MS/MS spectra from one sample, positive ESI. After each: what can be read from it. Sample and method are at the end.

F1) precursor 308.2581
[57.034] 5 C3H5O+
[67.055] 5 C5H7+
[69.070] 8 C5H9+
[70.065] 4 C4H8N+
[79.055] 5 C6H7+
[81.070] 14 C6H9+
[83.086] 6 C6H11+
[86.060] 6 C4H8NO+
[93.070] 9 C7H9+
[94.065] 8 C6H8N+
[95.049] 9 C6H7O+
[95.086] 13 C7H11+
[96.081] 5 C6H10N+
[105.034] 100 C7H5O+
[105.070] 8 C8H9+
[107.085] 8 C8H11+
[108.081] 8 C7H10N+
[109.101] 10 C8H13+
[119.085] 5 C9H11+
[121.101] 9
[133.102] 5
[145.101] 4
[172.089] 6
[187.112] 52
[290.181] 5
[290.212] 11
[290.248] 18 C19H32NO+ loss of H2O
[308.258] 13 C19H34NO2+ precursor
Which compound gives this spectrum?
Ion formula C19H34NO2+; adduct and structure open. RT = 273 s

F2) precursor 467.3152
[81.070] 31 C6H9+
[93.070] 30 C7H9+
[95.086] 48 C7H11+
[105.070] 36 C8H9+
[107.085] 54 C8H11+
[109.101] 40 C8H13+
[119.086] 79 C9H11+
[121.101] 45
[133.101] 45
[135.117] 29
[145.101] 59
[147.117] 38
[157.101] 29 C12H13+
[159.117] 45
[161.133] 32
[163.148] 26 C12H19+
[171.117] 35 C13H15+
[173.132] 49
[175.148] 71 C13H19+
[185.132] 34 C14H17+
[187.148] 51 C14H19+
[199.148] 33 C15H19+
[201.163] 36 C15H21+
[203.143] 25
[403.300] 35 C29H39O+ loss of CH2O2 + H2O
[421.311] 55 C29H41O2+ loss of CH2O2
[449.306] 53 C30H41O3+ loss of H2O
[467.317] 100 C30H43O4+ precursor
Best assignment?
Level 3: related to the [M+H-H2O]+ ion of Asiatic Acid, CC1CCC2(C(=O)O)CCC3(C)C(=CCC4C5(C)CC(O)C(O)C(C)(CO)C5CCC43C)C2C1C, with -H4 (-4.0313 Da). Ion formula C30H43O4+. The formula is firmer than the structure. RT = 284 s

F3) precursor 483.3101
[81.070] 31 C6H9+
[83.049] 28 C5H7O+
[93.070] 33 C7H9+
[95.085] 53 C7H11+
[105.070] 43 C8H9+
[107.085] 63 C8H11+
[109.101] 34 C8H13+
[119.086] 61 C9H11+
[121.101] 47
[131.085] 30
[133.101] 37
[135.081] 36 C9H11O+
[145.101] 43
[147.117] 31
[159.117] 36
[161.132] 29
[173.133] 84
[175.148] 37 C13H19+
[185.132] 32
[187.148] 45 C14H19+
[201.127] 26 C14H17O+
[203.143] 27 C14H19O+
[219.138] 31
[231.138] 48 C15H19O2+
[233.153] 37
[437.307] 32
[465.301] 39 C30H41O4+ loss of H2O
[483.313] 100 C30H43O5+ precursor
Identity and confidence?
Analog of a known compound (CC1(C(=O)O)CCC2(C)CCC3(C)C(=C2C1)CC(=O)C1C2(C)CCC(=O)C(C)(C)C2CCC13C); mass difference +13.9793, +O -H2. Likely C30H42O5, observed as [M+H]+. Suggests CH2 oxidized to a carbonyl. Treat the relationship as a lead only. RT = 290 s

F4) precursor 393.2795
[69.070] 43 C5H9+
[81.070] 27 C6H9+
[93.070] 12 C7H9+
[95.086] 30 C7H11+
[107.086] 21 C8H11+
[109.101] 22 C8H13+
[119.086] 13 C9H11+
[121.101] 18
[123.117] 17
[133.101] 14
[137.132] 12 C10H17+
[145.101] 15
[147.117] 11
[149.133] 12
[157.101] 15 C12H13+
[159.117] 16
[163.148] 10 C12H19+
[171.080] 15 C12H11O+
[171.117] 16 C13H15+
[173.096] 12 C12H13O+
[187.112] 10 C13H15O+
[187.148] 13 C14H19+
[281.154] 29 C19H21O2+
[295.168] 14 C20H23O2+ loss of C7H14
[295.205] 22
[309.186] 19 C21H25O2+ loss of C6H12
[375.266] 16
[393.277] 100 C27H37O2+ precursor
Which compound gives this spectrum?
Tentative composition C27H37O2+. This ion alone may not settle the call. RT = 292 s

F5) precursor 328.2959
[60.044] 5 C2H6NO+
[69.069] 6 C5H9+
[81.069] 4 C6H9+
[85.075] 9 C4H9N2+
[86.060] 46 C4H8NO+
[95.086] 5 C7H11+
[100.076] 24 C5H10NO+
[103.087] 8 C4H11N2O+
[117.102] 7 C5H13N2O+
[127.087] 8 C6H11N2O+
[145.097] 21
[184.206] 86 C12H26N+
[198.221] 21 C13H28N+
[269.259] 100 C16H33N2O+ loss of C2H5NO
[328.296] 46 C18H38N3O2+ precursor
Best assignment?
Tentative composition C18H38N3O2+. RT = 282 s

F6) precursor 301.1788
[81.070] 8 C6H9+
[93.070] 12 C7H9+
[95.085] 17 C7H11+
[105.070] 8 C8H9+
[107.085] 11 C8H11+
[109.101] 6 C8H13+
[119.086] 8 C9H11+
[131.086] 10
[133.101] 36
[143.085] 6 C11H11+
[145.101] 13
[147.117] 8
[149.096] 6 C10H13O+
[157.101] 6 C12H13+
[159.117] 9
[161.096] 8 C11H13O+
[173.096] 7 C12H13O+
[173.132] 12
[185.133] 6 C14H17+
[197.132] 9 C15H17+
[237.163] 11 C18H21+ loss of CH2O2 + H2O
[243.136] 33
[255.174] 13 C18H23O+ loss of CH2O2
[265.159] 12 C19H21O+ loss of 2 H2O
[283.169] 31 C19H23O2+ loss of H2O
[283.205] 7
[286.047] 26
[301.179] 100 C19H25O3+ precursor
Best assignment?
Ion formula C19H25O3+; adduct and structure open. RT = 280 s

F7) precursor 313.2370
[55.055] 15 C4H7+
[67.055] 33 C5H7+
[69.070] 17 C5H9+
[71.086] 52 C5H11+
[79.054] 15 C6H7+
[81.070] 32 C6H9+
[83.086] 24 C6H11+
[93.070] 32 C7H9+
[95.086] 31 C7H11+
[97.101] 26 C7H13+
[99.080] 53 C6H11O+
[107.086] 33 C8H11+
[109.101] 35 C8H13+
[119.086] 17 C9H11+
[121.101] 20
[125.096] 29 C8H13O+
[127.112] 18 C8H15O+
[133.101] 21
[135.117] 28
[141.127] 97
[151.112] 18 C10H15O+
[153.128] 14 C10H17O+
[161.132] 20
[163.112] 24 C11H15O+
[169.122] 40
[189.112] 26
[277.216] 85 C18H29O2+ loss of 2 H2O
[295.227] 100 C18H31O3+ loss of H2O
What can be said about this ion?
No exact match. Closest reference: FA 18:2;O3 ([M+H-H2O]+ 311.2217), shifted by +2.0157 (+H2). That gives C18H33O4+. The link is tentative. RT = 289 s

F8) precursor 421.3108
[69.070] 17 C5H9+
[81.070] 36 C6H9+
[83.086] 14 C6H11+
[93.070] 21 C7H9+
[95.086] 41 C7H11+
[105.070] 14 C8H9+
[107.085] 31 C8H11+
[109.101] 40 C8H13+
[119.086] 26 C9H11+
[121.101] 30
[123.117] 23
[131.085] 13
[133.101] 21
[135.117] 19
[137.132] 27 C10H17+
[145.101] 22
[147.117] 17
[157.101] 18 C12H13+
[159.117] 18
[161.133] 18
[171.117] 14 C13H15+
[173.133] 25
[175.148] 16 C13H19+
[185.132] 16 C14H17+
[187.148] 23 C14H19+
[199.148] 22 C15H19+
[403.301] 23
[421.310] 100 C29H41O2+ precursor
What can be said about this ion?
Ion formula C29H41O2+; adduct and structure open. RT = 278 s

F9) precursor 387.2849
[98.096] 4 C6H12N+
[196.206] 22 C13H26N+
[238.217] 5 C15H28NO+
[256.227] 100 C15H30NO2+
[387.286] 11 C20H39N2O5+ precursor
What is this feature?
Ion C20H39N2O5+; neutral C20H38N2O5, RDBE 3; structure open. RT = 290 s

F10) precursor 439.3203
[69.070] 25 C5H9+
[81.070] 32 C6H9+
[83.086] 19 C6H11+
[93.070] 25 C7H9+
[95.086] 49 C7H11+
[105.070] 19 C8H9+
[107.085] 33 C8H11+
[109.101] 50 C8H13+
[119.085] 29 C9H11+
[121.101] 33
[123.117] 26
[133.101] 29
[135.117] 25
[137.132] 24 C10H17+
[145.101] 23
[147.117] 25
[149.132] 16
[157.101] 16 C12H13+
[159.117] 20
[161.132] 22
[173.133] 21
[175.148] 20 C13H19+
[185.132] 15 C14H17+
[187.148] 18 C14H19+
[189.164] 17 C14H21+
[285.185] 15
[421.310] 39 C29H41O2+ loss of H2O
[439.321] 100 C29H43O3+ precursor
What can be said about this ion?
Level 3: related to the [M+H]+ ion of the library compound, CC(=CCCC(C)C1CCC2(C)C3=CCC4C(C)(C)C(=O)CCC4(C)C3CCC12C)C(=O)O, with -CH4 (-16.0313 Da). Likely C29H42O3, observed as [M+H]+. The scaffold is a hypothesis. RT = 281 s

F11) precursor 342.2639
[67.055] 4 C5H7+
[71.086] 6 C5H11+
[83.086] 6 C6H11+
[97.101] 5 C7H13+
[99.080] 12 C6H11O+
[100.112] 100 C6H14N+
[107.085] 5 C8H11+
[109.101] 8 C8H13+
[125.096] 8 C8H13O+
[142.123] 15 C8H16NO+
[152.107] 6 C9H14NO+
[170.118] 6 C9H16NO2+
[184.133] 7 C10H18NO2+
[193.122] 7
[196.133] 9 C11H18NO2+
[202.144] 14 C10H20NO3+
[228.160] 6 C12H22NO3+
[282.242] 5 C17H32NO2+ loss of C2H4O2
[324.253] 5 C19H34NO3+ loss of H2O
[342.264] 11 C19H36NO4+ precursor
Best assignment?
Ion formula C19H36NO4+; adduct and structure open. RT = 284 s

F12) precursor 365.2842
[67.055] 8 C5H7+
[69.070] 22 C5H9+
[81.070] 15 C6H9+
[93.070] 11 C7H9+
[95.086] 15 C7H11+
[105.070] 7 C8H9+
[107.085] 16 C8H11+
[109.101] 14 C8H13+
[119.085] 11 C9H11+
[121.101] 10
[133.101] 10
[135.116] 8
[145.101] 11
[147.117] 9
[157.101] 9 C12H13+
[159.117] 8
[195.117] 9 C15H15+
[197.133] 11 C15H17+
[201.164] 7 C15H21+
[211.148] 7 C16H19+
[239.143] 9 C17H19O+
[253.159] 23 C18H21O+
[254.166] 30 C18H22O+•
[255.174] 29 C18H23O+
[291.194] 10
[307.242] 15 C23H31+ loss of C3H6O
[347.273] 12 C26H35+ loss of H2O
[365.284] 100 C26H37O+ precursor
Identity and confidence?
Tentative composition C26H37O+. This ion alone may not settle the call. RT = 286 s

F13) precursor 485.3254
[81.070] 22 C6H9+
[93.070] 19 C7H9+
[95.086] 30 C7H11+
[105.070] 15 C8H9+
[107.086] 30 C8H11+
[109.101] 26 C8H13+
[119.085] 28 C9H11+
[121.101] 27
[123.117] 13
[131.085] 13
[133.101] 23
[135.081] 13 C9H11O+
[135.117] 18
[145.101] 22
[147.117] 19
[149.132] 12
[157.101] 16 C12H13+
[159.117] 21
[161.132] 14
[171.117] 14 C13H15+
[173.133] 21
[175.148] 17 C13H19+
[185.132] 17
[187.148] 24 C14H19+
[201.163] 12
[215.143] 15 C15H19O+
[467.321] 26
[485.331] 100 C30H45O5+ precursor
Best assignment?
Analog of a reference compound (CC1(C(=O)O)CCC2(C)CCC3(C)C(=C2C1)CC(=O)C1C2(C)CCC(=O)C(C)(C)C2CCC13C); mass difference +15.9949, +O. Ion C30H45O5+, neutral C30H44O5. Most simply an extra oxygen (hydroxylated or oxidized form), position undetermined. The formula is firmer than the structure. RT = 288 s

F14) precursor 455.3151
[69.070] 40 C5H9+
[81.070] 64 C6H9+
[83.086] 28 C6H11+
[93.070] 49 C7H9+
[95.086] 90 C7H11+
[105.070] 30 C8H9+
[107.085] 76 C8H11+
[109.065] 28 C7H9O+
[109.101] 91 C8H13+
[119.085] 56 C9H11+
[121.101] 69
[123.117] 53
[131.085] 28
[133.101] 61
[135.117] 51
[137.132] 43 C10H17+
[145.101] 47
[147.117] 48
[149.133] 28
[159.117] 54
[161.132] 44
[173.133] 47
[175.148] 38 C13H19+
[185.132] 30 C14H17+
[187.148] 34 C14H19+
[201.164] 27 C15H21+
[437.303] 51
[455.316] 100 C29H43O4+ precursor
What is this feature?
Ion formula C29H43O4+; adduct and structure open. RT = 269 s

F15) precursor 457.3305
[69.070] 44 C5H9+
[81.070] 63 C6H9+
[83.086] 39 C6H11+
[93.070] 41 C7H9+
[95.086] 81 C7H11+
[105.070] 28 C8H9+
[107.086] 69 C8H11+
[109.101] 93 C8H13+
[119.086] 45 C9H11+
[121.101] 50
[123.117] 39
[125.096] 26 C8H13O+
[131.086] 26
[133.101] 50
[135.117] 41
[137.133] 40 C10H17+
[145.101] 37
[147.117] 41
[159.117] 32
[161.133] 27
[173.096] 28 C12H13O+
[173.132] 28
[185.132] 27
[187.148] 29 C14H19+
[285.185] 28
[421.315] 27
[439.324] 51
[457.335] 100 C29H45O4+ precursor
What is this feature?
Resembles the [M+H]+ spectrum of Ergosterol peroxide (CC(C)C(C)C=CC(C)C1CCC2C1(C)CCC1C23C=CC2(CC(O)CCC12C)OO3, m/z 429.3363); the precursor differs by +CO. Likely C29H44O4, observed as [M+H]+. The link is tentative. RT = 292 s

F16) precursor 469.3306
[81.070] 61 C6H9+
[93.070] 54 C7H9+
[95.086] 94 C7H11+
[105.070] 52 C8H9+
[107.086] 99 C8H11+
[109.101] 79 C8H13+
[119.085] 100 C9H11+
[121.101] 93
[123.117] 44
[131.085] 33
[133.101] 86
[135.117] 53
[145.101] 77
[147.117] 65
[149.133] 32
[157.101] 32 C12H13+
[159.117] 69
[161.133] 53
[171.117] 37 C13H15+
[173.132] 68
[175.148] 60 C13H19+
[185.132] 53 C14H17+
[187.148] 89 C14H19+
[189.164] 56 C14H21+
[199.148] 57 C15H19+
[201.164] 72 C15H21+
[213.164] 36 C16H21+
[405.316] 36 C29H41O+ loss of CH2O2 + H2O
Which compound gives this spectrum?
C30H45O4+; most likely C30H44O4 as [M+H]+. No structure assigned. Likely class: Prenol lipids. RT = 283 s.
Ranked candidates for C30H44O4 [M+H]+: CC1(C(=O)O)CCC2(C)CCC3(C)C(=C2C1)CC(=O)C1C2(C)CCC(=O)C(C)(C)C2CCC13C (7%) | CC1(C)CCC23CCC4(C)C(CCC5C6(C)CC(=O)C(=O)C(C)(C)C6CCC54C)C2C1OC3=O (3%) | none of these (90%)

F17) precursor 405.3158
[81.070] 21 C6H9+
[93.070] 15 C7H9+
[95.086] 39 C7H11+
[107.085] 28 C8H11+
[109.101] 28 C8H13+
[119.085] 28 C9H11+
[121.101] 31
[123.117] 15
[131.085] 15
[133.101] 26
[135.117] 15
[145.101] 30
[147.117] 18
[157.101] 20 C12H13+
[159.117] 26
[161.132] 16
[171.117] 22 C13H15+
[173.132] 33
[175.148] 17 C13H19+
[183.117] 19 C14H15+
[185.132] 50 C14H17+
[187.148] 62 C14H19+
[197.133] 15 C15H17+
[199.148] 37 C15H19+
[201.164] 24 C15H21+
[211.148] 19 C16H19+
[213.164] 21 C16H21+
[405.317] 100 C29H41O+ precursor
Best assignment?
Tentative composition C29H41O+. RT = 277 s

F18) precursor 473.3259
[69.070] 36 C5H9+
[81.070] 60 C6H9+
[83.086] 25 C6H11+
[93.070] 38 C7H9+
[95.086] 73 C7H11+
[97.101] 23 C7H13+
[105.070] 28 C8H9+
[107.086] 58 C8H11+
[109.065] 25 C7H9O+
[109.101] 80 C8H13+
[119.085] 35 C9H11+
[121.101] 44
[123.117] 32
[133.101] 42
[135.117] 36
[137.132] 27 C10H17+
[145.101] 32
[147.117] 29
[149.132] 24
[153.091] 76 C9H13O2+
[159.117] 31
[173.132] 33
[185.132] 24 C14H17+
[187.148] 24 C14H19+
[427.321] 27 C28H43O3+ loss of CH2O2
[437.304] 29 C29H41O3+ loss of 2 H2O
[455.315] 50 C29H43O4+ loss of H2O
[473.326] 100 C29H45O5+ precursor
Annotation?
Ion formula C29H45O5+; adduct and structure open. RT = 280 s

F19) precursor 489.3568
[69.070] 32 C5H9+
[81.070] 64 C6H9+
[93.070] 47 C7H9+
[95.085] 100 C7H11+
[105.070] 42 C8H9+
[107.086] 84 C8H11+
[109.101] 93 C8H13+
[119.086] 72 C9H11+
[121.101] 81
[123.080] 36 C8H11O+
[123.117] 43
[125.096] 34 C8H13O+
[131.085] 32
[133.101] 64
[135.080] 36 C9H11O+
[135.117] 49
[145.101] 56
[147.117] 55
[149.096] 38 C10H13O+
[159.117] 57
[161.133] 45
[171.117] 38 C13H15+
[173.132] 54
[175.148] 36 C13H19+
[187.148] 37 C14H19+
[443.315] 36 C28H43O4+ loss of C2H6O
[471.303] 60
[489.356] 36 C30H49O5+ precursor
Identity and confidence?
Ion formula C30H49O5+; adduct and structure open. Likely class: Prenol lipids. RT = 271 s

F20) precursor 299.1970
[55.055] 7 C4H7+
[67.055] 6 C5H7+
[69.070] 16 C5H9+
[74.060] 18 C3H8NO+
[76.040] 15 C2H6NO2+
[81.070] 14 C6H9+
[83.086] 15 C6H11+
[85.065] 7 C5H9O+
[93.070] 11 C7H9+
[95.086] 13 C7H11+
[97.101] 9 C7H13+
[105.070] 6 C8H9+
[107.085] 11 C8H11+
[109.101] 6 C8H13+
[112.076] 12 C6H10NO+
[116.071] 17 C5H10NO2+
[121.101] 11
[133.061] 27 C4H9N2O3+
[133.101] 7
[145.101] 7
[147.117] 7
[149.132] 17
[167.143] 11 C11H19O+
[184.206] 100 C12H26N+
[196.169] 53 C12H22NO+
[224.164] 37 C13H22NO2+ loss of C2H5NO2
[281.189] 6
[299.199] 25 C15H27N2O4+ precursor
Annotation?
Best formula C15H26N2O4 as [M+H]+; not identified further. RT = 283 s

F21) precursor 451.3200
[81.070] 46
[93.070] 41
[95.085] 79
[105.070] 49
[107.085] 88 C8H11+
[109.101] 63
[119.086] 91 C9H11+
[121.101] 76
[123.117] 35
[133.101] 63
[135.117] 38
[145.101] 74
[147.117] 46
[157.101] 38 C12H13+
[159.117] 69
[161.133] 41
[171.117] 41 C13H15+
[173.133] 67
[175.148] 53 C13H19+
[185.132] 38 C14H17+
[187.148] 94 C14H19+
[189.164] 30 C14H21+
[199.148] 81 C15H19+
[201.164] 100 C15H21+
[205.159] 36
[213.164] 56 C16H21+
[405.316] 88 C29H41O+ loss of CH2O2
[433.315] 32
Which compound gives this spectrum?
Tentative: Dysolenticin B (C30H42O3, [M+H]+), C12(C)CCC(=O)C(C)(C)C1CC=C1C2CCC2(C)C(C3=CC(C=C(C)C)OC3=O)CCC12C, or a close isomer. (Lipids and lipid-like molecules / Prenol lipids). RT = 276 s

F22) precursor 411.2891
[67.055] 13 C5H7+
[69.070] 35 C5H9+
[81.070] 24 C6H9+
[83.086] 13 C6H11+
[93.070] 16 C7H9+
[95.086] 26 C7H11+
[107.049] 11 C7H7O+
[107.085] 24 C8H11+
[109.101] 76 C8H13+
[119.085] 10 C9H11+
[121.065] 17 C8H9O+
[121.101] 17
[123.117] 10
[133.101] 10
[135.117] 11
[145.101] 12
[147.117] 10
[149.132] 11
[159.117] 9
[163.148] 10 C12H19+
[173.096] 12 C12H13O+
[201.127] 13 C14H17O+
[259.132] 11 C16H19O3+
[301.180] 11 C19H25O3+
[311.200] 11 C21H27O2+
[355.227] 25 C23H31O3+ loss of C4H8
[393.277] 32
[411.288] 100 C27H39O3+ precursor
What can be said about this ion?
Ion formula C27H39O3+; adduct and structure open. RT = 291 s

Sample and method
Source given for the study: environmental samples
Instrument: Q Exactive
Preparation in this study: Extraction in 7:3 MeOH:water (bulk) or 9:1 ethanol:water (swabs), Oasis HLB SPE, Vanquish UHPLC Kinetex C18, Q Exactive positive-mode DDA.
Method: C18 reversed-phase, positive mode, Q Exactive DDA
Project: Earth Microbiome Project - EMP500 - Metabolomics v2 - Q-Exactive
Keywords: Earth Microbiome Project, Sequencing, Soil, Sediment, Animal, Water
